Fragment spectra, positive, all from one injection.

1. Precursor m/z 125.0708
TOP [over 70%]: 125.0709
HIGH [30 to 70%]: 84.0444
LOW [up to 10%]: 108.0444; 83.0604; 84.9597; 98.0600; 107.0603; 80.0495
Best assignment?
Ion formula C6H9N2O+; adduct and structure open. Confidence 1.00. RT = 5.9 min.
Peak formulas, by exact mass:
  83.0604: C4H7N2+ loss of C2H2O
  84.0444: C4H6NO+ loss of C2H3N
  98.0600: C5H8NO+ loss of HCN
  108.0444: C6H6NO+ loss of NH3
  125.0709: C6H9N2O+ (precursor)

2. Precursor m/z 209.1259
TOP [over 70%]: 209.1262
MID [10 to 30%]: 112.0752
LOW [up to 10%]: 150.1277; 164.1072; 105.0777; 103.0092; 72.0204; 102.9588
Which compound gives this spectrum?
Best structure, with high confidence: N-(5-acetamidopentyl)acetamide, CC(=O)NCCCCCNC(C)=O (C9H18N2O2, [M+Na]+). Likely class: Carboxylic acids and derivatives. This ion alone may not settle the call. Confidence 0.92. RT = 5.0 min.
Peak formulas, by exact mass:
  112.0752: C6H10NO+ loss of C3H8NNaO
  209.1262: C9H18N2NaO2+ (precursor)

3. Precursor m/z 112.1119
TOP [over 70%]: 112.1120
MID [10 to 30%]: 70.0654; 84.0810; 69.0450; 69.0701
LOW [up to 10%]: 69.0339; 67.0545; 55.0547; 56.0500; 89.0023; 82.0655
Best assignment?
Ion formula C7H14N+; adduct and structure open. Confidence 1.00. RT = 5.5 min.
Peak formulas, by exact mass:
  55.0547: C4H7+ loss of C3H7N
  56.0500: C3H6N+ loss of C4H8
  67.0545: C5H7+ loss of C2H7N
  69.0701: C5H9+ loss of C2H5N
  70.0654: C4H8N+ loss of C3H6
  82.0655: C5H8N+ loss of C2H6
  84.0810: C5H10N+ loss of C2H4
  112.1120: C7H14N+ (precursor)

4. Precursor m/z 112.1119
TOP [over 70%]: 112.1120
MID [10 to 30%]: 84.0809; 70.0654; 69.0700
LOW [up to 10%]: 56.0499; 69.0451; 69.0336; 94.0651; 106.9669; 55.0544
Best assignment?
Ion formula C7H14N+; adduct and structure open. Confidence 1.00. RT = 4.9 min.
Peak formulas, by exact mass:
  55.0544: C4H7+ loss of C3H7N
  56.0499: C3H6N+ loss of C4H8
  69.0700: C5H9+ loss of C2H5N
  70.0654: C4H8N+ loss of C3H6
  84.0809: C5H10N+ loss of C2H4
  112.1120: C7H14N+ (precursor)

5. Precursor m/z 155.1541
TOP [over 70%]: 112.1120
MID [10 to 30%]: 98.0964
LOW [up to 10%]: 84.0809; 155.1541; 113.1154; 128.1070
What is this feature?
C9H19N2+; most likely C9H18N2 as [M+H]+. No structure assigned. Confidence 0.82. RT = 5.2 min.
Peak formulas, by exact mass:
  84.0809: C5H10N+ loss of C4H9N
  98.0964: C6H12N+ loss of C3H7N
  112.1120: C7H14N+ loss of C2H5N
  155.1541: C9H19N2+ (precursor)

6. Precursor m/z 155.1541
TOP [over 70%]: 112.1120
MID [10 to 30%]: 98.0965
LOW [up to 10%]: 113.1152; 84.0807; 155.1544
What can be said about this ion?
C9H19N2+; most likely C9H18N2 as [M+H]+. No structure assigned. Confidence 0.82. RT = 5.6 min.
Peak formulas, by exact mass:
  84.0807: C5H10N+ loss of C4H9N
  98.0965: C6H12N+ loss of C3H7N
  112.1120: C7H14N+ loss of C2H5N
  155.1544: C9H19N2+ (precursor)

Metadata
Instrument: Q Exactive
Study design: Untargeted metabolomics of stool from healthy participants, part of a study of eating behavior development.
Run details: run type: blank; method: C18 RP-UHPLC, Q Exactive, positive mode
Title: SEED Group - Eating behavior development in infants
Keywords: Metabolomics
